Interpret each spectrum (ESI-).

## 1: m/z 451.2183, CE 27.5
{"peaks": [[229.1441, 100, "C12H21O4-"], [96.9588, 43], [59.0125, 42], [451.2149, 16, "C20H35O11- precursor"], [71.0125, 9], [150.0313, 9], [165.0547, 8], [197.0443, 7], [230.1474, 7], [271.1548, 7, "C14H23O5-"], [89.0233, 5], [101.0232, 5], [113.0231, 5], [93.0334, 5], [393.1187, 5], [195.0656, 5], [85.0283, 4], [87.0075, 4], [79.9562, 4], [182.0211, 4], [191.0555, 4], [253.1440, 4], [73.0283, 3], [227.1645, 3]]}
-> The ion is C20H35O11-.

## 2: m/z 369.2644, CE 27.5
{"peaks": [[295.2281, 100, "C18H31O3-"], [277.1812, 99], [295.1920, 54, "C17H27O4-"], [277.2167, 17], [195.1384, 13], [91.0388, 10], [278.1847, 10], [296.2316, 9], [59.0125, 6], [296.1952, 5], [170.0578, 4]]}
-> The ion is C21H37O5-.

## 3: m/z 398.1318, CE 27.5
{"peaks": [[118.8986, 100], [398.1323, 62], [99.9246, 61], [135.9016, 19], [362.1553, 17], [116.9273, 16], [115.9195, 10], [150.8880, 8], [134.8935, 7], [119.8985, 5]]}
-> Unassigned.

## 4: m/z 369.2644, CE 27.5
{"peaks": [[295.2281, 100, "C18H31O3-"], [277.1812, 99], [295.1920, 54, "C17H27O4-"], [277.2167, 17], [195.1384, 13], [91.0388, 10], [278.1847, 10], [296.2316, 9], [59.0125, 6], [296.1952, 5], [170.0578, 4]]}
-> The ion is C21H37O5-.

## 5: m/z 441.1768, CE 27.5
{"peaks": [[279.1237, 100, "C15H19O5-"], [57.0333, 23], [235.1334, 16], [102.9848, 7], [59.0125, 7], [96.9589, 6], [280.1277, 6], [217.1230, 6, "C14H17O2-"], [173.1327, 4], [261.1129, 4], [175.1118, 3]]}
-> Ion C21H29O10-, likely [M-H]- of C21H30O10; structure open.

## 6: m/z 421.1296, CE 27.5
{"peaks": [[421.1292, 100, "C24H21O7- precursor"], [403.1185, 78, "C24H19O6-"], [151.0027, 78], [309.0404, 60, "C17H9O6-"], [241.1231, 31, "C16H17O2-"], [269.1183, 26, "C17H17O3-"], [107.0127, 26], [161.0236, 24], [125.0235, 20], [167.0342, 19], [65.0020, 19], [297.0406, 16, "C16H9O6-"], [361.1102, 15], [298.0482, 14, "C16H10O6-•"], [83.0125, 11], [123.0439, 11], [306.0542, 8, "C18H10O5-•"], [255.0298, 8], [393.1357, 8, "C23H21O6-"], [404.1218, 8], [172.0522, 6], [225.0909, 6], [375.1249, 6, "C23H19O5-"], [59.0125, 6], [63.0226, 5], [200.0471, 5], [310.0436, 5], [211.0758, 5], [295.0965, 5], [169.0133, 4], [157.0286, 4], [81.0333, 4], [189.0179, 3], [174.0313, 3], [270.0526, 3], [93.0332, 3]]}
-> The ion is C24H21O7-.

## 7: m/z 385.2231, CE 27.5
{"peaks": [[267.1963, 100, "C16H27O3-"], [293.1758, 66, "C17H25O4-"], [385.2230, 57, "C20H33O7- precursor"], [311.1862, 14, "C17H27O5-"], [275.1649, 12], [268.1997, 8], [367.2116, 8], [249.1856, 8, "C16H25O2-"], [294.1797, 5], [59.0125, 5], [167.1432, 4]]}
-> The ion is C20H33O7-.

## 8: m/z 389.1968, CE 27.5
{"peaks": [[299.1651, 100, "C19H23O3-"], [329.1757, 92, "C20H25O4-"], [255.1750, 13], [330.1789, 11], [300.1683, 10], [59.0125, 7], [217.0024, 3]]}
-> The ion is C22H29O6-.

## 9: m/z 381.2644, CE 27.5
{"peaks": [[295.1914, 100, "C17H27O4-"], [277.1809, 79, "C17H25O3-"], [279.1965, 25, "C17H27O3-"], [363.2541, 18, "C22H35O4-"], [217.0026, 10], [296.1945, 9], [59.0125, 8], [278.1848, 7], [381.2644, 7, "C22H37O5- precursor"], [170.0574, 4], [280.2008, 3]]}
-> The ion is C22H37O5-. Class: Fatty Acyls.

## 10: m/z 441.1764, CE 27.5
{"peaks": [[279.1235, 100, "C15H19O5-"], [235.1335, 65], [441.1767, 15, "C21H29O10- precursor"], [280.1270, 8], [57.0332, 7], [321.1340, 7], [236.1372, 5], [217.1231, 4], [59.0125, 4], [96.9588, 3]]}
-> Ion C21H29O10-, likely [M-H]- of C21H30O10; structure open.

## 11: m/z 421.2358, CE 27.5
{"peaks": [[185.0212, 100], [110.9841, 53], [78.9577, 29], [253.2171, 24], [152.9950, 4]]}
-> No confident match or formula.

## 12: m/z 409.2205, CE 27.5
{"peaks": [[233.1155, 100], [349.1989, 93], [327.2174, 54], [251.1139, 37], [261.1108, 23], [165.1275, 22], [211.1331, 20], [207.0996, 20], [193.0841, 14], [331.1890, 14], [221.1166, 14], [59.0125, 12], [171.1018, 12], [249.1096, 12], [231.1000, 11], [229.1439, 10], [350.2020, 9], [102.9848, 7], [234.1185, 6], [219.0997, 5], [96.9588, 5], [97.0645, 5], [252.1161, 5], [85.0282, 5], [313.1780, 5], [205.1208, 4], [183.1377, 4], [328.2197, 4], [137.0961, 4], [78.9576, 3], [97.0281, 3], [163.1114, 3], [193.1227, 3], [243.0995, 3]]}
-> Unknown.

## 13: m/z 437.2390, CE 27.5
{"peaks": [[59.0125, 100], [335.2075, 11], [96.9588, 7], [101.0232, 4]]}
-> Unassigned.

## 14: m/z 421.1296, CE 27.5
{"peaks": [[352.0587, 100, "C19H12O7-•"], [421.1293, 66, "C24H21O7- precursor"], [151.0028, 47], [309.0402, 29, "C17H9O6-"], [161.0235, 28], [323.0561, 22, "C18H11O6-"], [334.0481, 19, "C19H10O6-•"], [224.0475, 18, "C14H8O3-•"], [125.0234, 12], [107.0128, 12], [175.0393, 11], [191.0555, 11], [227.0343, 9], [264.0426, 9], [361.1118, 9], [306.0532, 9], [65.0021, 8], [253.0506, 8, "C15H9O4-"], [351.0508, 8], [353.0615, 8], [200.0473, 8], [263.0352, 7], [172.0517, 7], [366.0382, 7], [187.0393, 7], [183.0440, 6], [167.0345, 5, "C8H7O4-"], [237.0548, 5], [307.0609, 5, "C18H11O5-"], [59.0126, 5], [335.0552, 5], [238.0643, 5], [277.0497, 5], [403.1181, 5], [215.0344, 5], [266.0578, 5]]}
-> The ion is C24H21O7-.

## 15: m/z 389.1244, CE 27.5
{"peaks": [[297.1133, 100, "C18H17O4-"], [267.0663, 65, "C16H11O4-"], [282.0899, 44, "C17H14O4-•"], [191.0707, 22], [96.9589, 14], [239.0714, 13, "C15H11O3-"], [298.1168, 9], [327.1239, 9, "C19H19O5-"], [59.0125, 8], [309.1130, 8, "C19H17O4-"], [147.0445, 8, "C9H7O2-"], [165.0547, 8], [148.0523, 6], [193.0501, 6, "C10H9O4-"], [268.0697, 6], [150.0316, 5], [283.0948, 5], [294.0898, 5], [195.0650, 5], [279.0658, 5], [134.0365, 4], [71.0126, 4], [237.0553, 4, "C15H9O3-"], [251.0703, 4], [194.0572, 4], [176.0473, 3], [249.0555, 3]]}
-> Ion C20H21O8-, likely [M-H]- of C20H22O8; structure open.

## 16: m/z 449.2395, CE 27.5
{"peaks": [[213.1491, 100, "C12H21O3-"], [59.0125, 48], [253.0929, 18, "C9H17O8-"], [93.0334, 15], [183.1384, 13], [195.1385, 12, "C12H19O2-"], [173.0448, 9], [214.1527, 7], [71.0125, 5], [101.0232, 4], [87.0076, 4], [89.0231, 4]]}
-> The ion is C21H37O10-. Class: Glycerolipids.

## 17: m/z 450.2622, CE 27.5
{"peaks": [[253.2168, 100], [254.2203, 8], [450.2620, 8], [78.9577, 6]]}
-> Lipid: LPE 16:1 (C21H42NO7P, [M-H]-). The chain is known only by its carbons and double bonds.

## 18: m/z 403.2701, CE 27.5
{"peaks": [[329.2332, 100, "C18H33O5-"], [211.1334, 39], [229.1441, 21, "C12H21O4-"], [91.0388, 21], [330.2367, 10], [311.2232, 8, "C18H31O4-"], [59.0125, 8], [171.1019, 8], [183.1386, 6, "C11H19O2-"], [99.0804, 5], [89.0232, 5]]}
-> The ion is C21H39O7-. Class: Fatty Acyls.

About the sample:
Species named by the depositors: Taraxacum mongolicum
Acquired on: Q Exactive
Study: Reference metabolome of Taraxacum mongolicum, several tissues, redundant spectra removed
